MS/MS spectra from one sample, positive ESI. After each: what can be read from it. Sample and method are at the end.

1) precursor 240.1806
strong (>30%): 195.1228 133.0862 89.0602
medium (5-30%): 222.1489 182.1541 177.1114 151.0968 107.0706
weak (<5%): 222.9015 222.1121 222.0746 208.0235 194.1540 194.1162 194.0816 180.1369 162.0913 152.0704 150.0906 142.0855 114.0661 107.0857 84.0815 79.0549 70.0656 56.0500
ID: Ion C10H26NO5+, likely [M+NH4]+ of C10H22O5; structure open. (p = 0.92). Elutes at 1.3 min.
Peaks: 89.0602: C4H9O2+; 107.0706: C4H11O3+; 151.0968: C6H15O4+ (C4H11NO lost); 195.1228: C8H19O5+ (C2H7N lost)
Possible structures for C10H22O5 [M+NH4]+ (probability): 3,6,9,12-Tetraoxatetradecan-1-ol, CCOCCOCCOCCOCCO 0.43; none of these 0.57

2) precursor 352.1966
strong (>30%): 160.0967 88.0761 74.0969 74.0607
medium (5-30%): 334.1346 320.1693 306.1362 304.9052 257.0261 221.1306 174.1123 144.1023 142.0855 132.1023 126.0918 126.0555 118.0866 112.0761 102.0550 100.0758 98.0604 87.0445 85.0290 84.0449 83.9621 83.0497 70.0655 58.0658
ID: Ion C15H30NO8+, likely [M+H]+ of C15H29NO8; structure open. (p = 0.93). Elutes at 1.3 min.
Peaks: 58.0658: C3H8N+; 70.0655: C4H8N+; 74.0607: C3H8NO+; 74.0969: C4H12N+; 83.0497: C5H7O+; 84.0449: C4H6NO+; 85.0290: C4H5O2+; 87.0445: C4H7O2+; 88.0761: C4H10NO+; 98.0604: C5H8NO+; 100.0758: C5H10NO+; 102.0550: C4H8NO2+; 112.0761: C6H10NO+; 118.0866: C5H12NO2+; 126.0555: C6H8NO2+; 126.0918: C7H12NO+; 132.1023: C6H14NO2+; 144.1023: C7H14NO2+; 160.0967: C7H14NO3+; 174.1123: C8H16NO3+

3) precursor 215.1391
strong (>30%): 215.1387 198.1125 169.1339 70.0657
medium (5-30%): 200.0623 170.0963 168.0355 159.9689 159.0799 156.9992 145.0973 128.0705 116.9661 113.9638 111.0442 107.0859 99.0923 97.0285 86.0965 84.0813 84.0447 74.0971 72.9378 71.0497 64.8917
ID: The ion is C10H19N2O3+. (p = 1.00). Elutes at 1.4 min.
Peaks: 70.0657: C4H8N+; 71.0497: C4H7O+; 74.0971: C4H12N+; 84.0447: C4H6NO+; 84.0813: C5H10N+; 86.0965: C5H12N+; 97.0285: C5H5O2+; 99.0923: C5H11N2+; 107.0859: C8H11+; 111.0442: C6H7O2+; 128.0705: C6H10NO2+ (C4H9NO lost); 145.0973: C6H13N2O2+ (C4H6O lost); 169.1339: C9H17N2O+ (CH2O2 lost); 198.1125: C10H16NO3+ (NH3 lost); 215.1387: C10H19N2O3+ precursor

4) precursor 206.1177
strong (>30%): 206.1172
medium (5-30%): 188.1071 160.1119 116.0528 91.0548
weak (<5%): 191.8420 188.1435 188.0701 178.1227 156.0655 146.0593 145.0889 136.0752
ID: The ion is C12H16NO2+. (p = 0.97). Elutes at 1.4 min.
Peaks: 91.0548: C7H7+; 136.0752: C8H10NO+ (C4H6O lost); 145.0889: C10H11N+•; 160.1119: C11H14N+ (CH2O2 lost); 178.1227: C11H16NO+ (CO lost); 188.1071: C12H14NO+ (H2O lost); 206.1172: C12H16NO2+ precursor

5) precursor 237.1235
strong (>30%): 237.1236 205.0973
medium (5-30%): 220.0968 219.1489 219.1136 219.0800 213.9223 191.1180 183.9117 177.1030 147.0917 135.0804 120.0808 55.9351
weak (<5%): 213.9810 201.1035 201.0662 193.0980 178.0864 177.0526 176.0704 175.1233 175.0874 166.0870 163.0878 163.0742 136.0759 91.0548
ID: The ion is C12H17N2O3+. (p = 0.97). Elutes at 1.5 min.
Peaks: 91.0548: C7H7+; 120.0808: C8H10N+; 135.0804: C9H11O+; 136.0759: C8H10NO+; 147.0917: C9H11N2+ (C3H6O3 lost); 163.0878: C9H11N2O+ (C3H6O2 lost); 166.0870: C9H12NO2+ (C3H5NO lost); 175.0874: C10H11N2O+ (C2H6O2 lost); 175.1233: C11H15N2+ (CH2O3 lost); 176.0704: C10H10NO2+ (C2H7NO lost); 177.1030: C10H13N2O+ (C2H4O2 lost); 178.0864: C10H12NO2+ (C2H5NO lost); 191.1180: C11H15N2O+ (CH2O2 lost); 193.0980: C10H13N2O2+ (C2H4O lost); 201.1035: C12H13N2O+ (2 H2O lost); 205.0973: C11H13N2O2+ (CH4O lost); 219.1136: C12H15N2O2+ (H2O lost); 220.0968: C12H14NO3+ (NH3 lost); 237.1236: C12H17N2O3+ precursor

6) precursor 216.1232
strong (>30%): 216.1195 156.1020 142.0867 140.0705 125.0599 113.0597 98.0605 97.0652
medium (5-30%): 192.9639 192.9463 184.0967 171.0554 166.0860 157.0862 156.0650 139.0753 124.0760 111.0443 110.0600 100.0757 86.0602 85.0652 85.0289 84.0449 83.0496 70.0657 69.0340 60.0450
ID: The ion is C10H18NO4+. (p = 1.00). Elutes at 1.5 min.
Peaks: 60.0450: C2H6NO+; 69.0340: C4H5O+; 70.0657: C4H8N+; 83.0496: C5H7O+; 84.0449: C4H6NO+; 85.0289: C4H5O2+; 85.0652: C5H9O+; 86.0602: C4H8NO+; 97.0652: C6H9O+; 98.0605: C5H8NO+; 100.0757: C5H10NO+; 110.0600: C6H8NO+; 111.0443: C6H7O2+; 113.0597: C6H9O2+; 124.0760: C7H10NO+ (C3H8O3 lost); 125.0599: C7H9O2+ (C3H9NO2 lost); 139.0753: C8H11O2+ (C2H7NO2 lost); 140.0705: C7H10NO2+ (C3H8O2 lost); 142.0867: C7H12NO2+ (C3H6O2 lost); 156.0650: C7H10NO3+ (C3H8O lost); 156.1020: C8H14NO2+ (C2H4O2 lost); 157.0862: C8H13O3+ (C2H5NO lost); 166.0860: C9H12NO2+ (CH6O2 lost); 184.0967: C9H14NO3+ (CH4O lost)

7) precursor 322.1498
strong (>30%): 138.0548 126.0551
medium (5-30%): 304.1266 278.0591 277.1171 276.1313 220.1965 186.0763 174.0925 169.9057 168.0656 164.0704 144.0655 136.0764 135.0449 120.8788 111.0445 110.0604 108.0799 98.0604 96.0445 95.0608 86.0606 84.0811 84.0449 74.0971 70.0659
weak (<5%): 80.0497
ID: Ion C13H24NO8+, likely [M+H]+ of C13H23NO8; structure open. (p = 0.92). Elutes at 1.5 min.
Peaks: 70.0659: C4H8N+; 74.0971: C4H12N+; 80.0497: C5H6N+; 84.0449: C4H6NO+; 84.0811: C5H10N+; 86.0606: C4H8NO+; 96.0445: C5H6NO+; 98.0604: C5H8NO+; 110.0604: C6H8NO+; 111.0445: C6H7O2+; 126.0551: C6H8NO2+; 135.0449: C8H7O2+; 136.0764: C8H10NO+; 138.0548: C7H8NO2+; 144.0655: C6H10NO3+; 164.0704: C9H10NO2+; 168.0656: C8H10NO3+; 174.0925: C11H12NO+; 186.0763: C8H12NO4+
Possible structures for C13H23NO8 [M+H]+ (probability): CC(=O)NC1C(OCCCCC(=O)O)OC(CO)C(O)C1O 0.08; COC(=O)C(C)OC1C(O)C(CO)OC(OC)C1NC(C)=O 0.05; CC(=O)N(C(=O)OC(C)(C)C)C1C(O)OC(CO)C(O)C1O (in silico) 0.05; CC(C)C(=O)NC1C(O)OC(CO)C(O)C1OC(C)C(=O)O 0.03; none of these 0.79

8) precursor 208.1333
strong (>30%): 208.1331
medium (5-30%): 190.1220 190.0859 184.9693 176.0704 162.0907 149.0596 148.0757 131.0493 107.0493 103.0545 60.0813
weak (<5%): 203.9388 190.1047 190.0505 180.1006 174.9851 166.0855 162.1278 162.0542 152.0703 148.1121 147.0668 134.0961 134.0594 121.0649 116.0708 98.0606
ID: The ion is C12H18NO2+. (p = 0.98). Elutes at 1.5 min.
Peaks: 60.0813: C3H10N+; 98.0606: C5H8NO+; 103.0545: C8H7+; 107.0493: C7H7O+; 116.0708: C5H10NO2+ (C7H8 lost); 121.0649: C8H9O+ (C4H9NO lost); 131.0493: C9H7O+ (C3H11NO lost); 134.0594: C8H8NO+ (C4H10O lost); 134.0961: C9H12N+ (C3H6O2 lost); 148.0757: C9H10NO+ (C3H8O lost); 148.1121: C10H14N+ (C2H4O2 lost); 149.0596: C9H9O2+ (C3H9N lost); 152.0703: C8H10NO2+ (C4H8 lost); 162.1278: C11H16N+ (CH2O2 lost); 208.1331: C12H18NO2+ precursor

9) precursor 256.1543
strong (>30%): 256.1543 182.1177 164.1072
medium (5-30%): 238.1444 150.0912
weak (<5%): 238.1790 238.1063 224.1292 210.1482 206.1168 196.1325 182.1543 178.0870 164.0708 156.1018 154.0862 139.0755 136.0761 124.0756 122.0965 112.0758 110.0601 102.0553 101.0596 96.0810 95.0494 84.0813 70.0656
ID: The ion is C13H22NO4+. (p = 0.99). Elutes at 1.5 min.
Peaks: 139.0755: C8H11O2+; 150.0912: C9H12NO+; 164.1072: C10H14NO+ (C3H8O3 lost); 178.0870: C10H12NO2+ (C3H10O2 lost); 182.1177: C10H16NO2+ (C3H6O2 lost); 238.1444: C13H20NO3+ (H2O lost); 256.1543: C13H22NO4+ precursor

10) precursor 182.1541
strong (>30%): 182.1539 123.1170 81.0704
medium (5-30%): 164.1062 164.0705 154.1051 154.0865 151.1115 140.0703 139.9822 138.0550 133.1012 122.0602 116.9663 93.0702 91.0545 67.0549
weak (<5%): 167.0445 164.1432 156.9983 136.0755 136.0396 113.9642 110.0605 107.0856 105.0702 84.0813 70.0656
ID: The ion is C11H20NO+. (p = 1.00). Elutes at 1.6 min.
Peaks: 67.0549: C5H7+; 70.0656: C4H8N+; 81.0704: C6H9+; 84.0813: C5H10N+ (C6H10O lost); 91.0545: C7H7+ (C4H13NO lost); 93.0702: C7H9+ (C4H11NO lost); 105.0702: C8H9+ (C3H11NO lost); 107.0856: C8H11+ (C3H9NO lost); 110.0605: C6H8NO+ (C5H12 lost); 123.1170: C9H15+ (C2H5NO lost); 133.1012: C10H13+ (CH7NO lost); 151.1115: C10H15O+ (CH5N lost); 164.1432: C11H18N+ (H2O lost); 182.1539: C11H20NO+ precursor

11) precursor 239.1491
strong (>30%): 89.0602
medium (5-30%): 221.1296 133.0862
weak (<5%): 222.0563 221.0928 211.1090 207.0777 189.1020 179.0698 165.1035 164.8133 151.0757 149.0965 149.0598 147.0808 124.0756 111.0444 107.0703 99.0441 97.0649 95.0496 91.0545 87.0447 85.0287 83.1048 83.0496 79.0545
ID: Ion C10H23O6+, likely [M+H]+ of C10H22O6; structure open. (p = 0.98). Elutes at 1.6 min.
Peaks: 83.0496: C5H7O+; 89.0602: C4H9O2+; 133.0862: C6H13O3+
Possible structures for C10H22O6 [M+H]+ (probability): pentaethylene glycol, OCCOCCOCCOCCOCCO 0.41; none of these 0.59

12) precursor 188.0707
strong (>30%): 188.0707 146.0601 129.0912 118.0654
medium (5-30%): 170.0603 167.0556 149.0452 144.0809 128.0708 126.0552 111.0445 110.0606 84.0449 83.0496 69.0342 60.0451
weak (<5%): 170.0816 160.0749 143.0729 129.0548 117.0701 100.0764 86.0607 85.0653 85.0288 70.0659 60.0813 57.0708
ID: The ion is C11H10NO2+. (p = 1.00). Elutes at 1.7 min.
Peaks: 69.0342: C4H5O+; 83.0496: C5H7O+; 84.0449: C4H6NO+; 85.0288: C4H5O2+; 111.0445: C6H7O2+ (C5H3N lost); 118.0654: C8H8N+ (C3H2O2 lost); 144.0809: C10H10N+ (CO2 lost); 146.0601: C9H8NO+ (C2H2O lost); 170.0603: C11H8NO+ (H2O lost); 188.0707: C11H10NO2+ precursor

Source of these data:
Source given for the study: environmental samples
Instrument: Q Exactive HF
Preparation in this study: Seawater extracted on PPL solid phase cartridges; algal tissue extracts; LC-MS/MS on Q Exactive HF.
Material: seawater dissolved organic matter
Setting: kelp forest site 1
Extract: PPL solid phase extraction
Water position: Benthos
Dataset: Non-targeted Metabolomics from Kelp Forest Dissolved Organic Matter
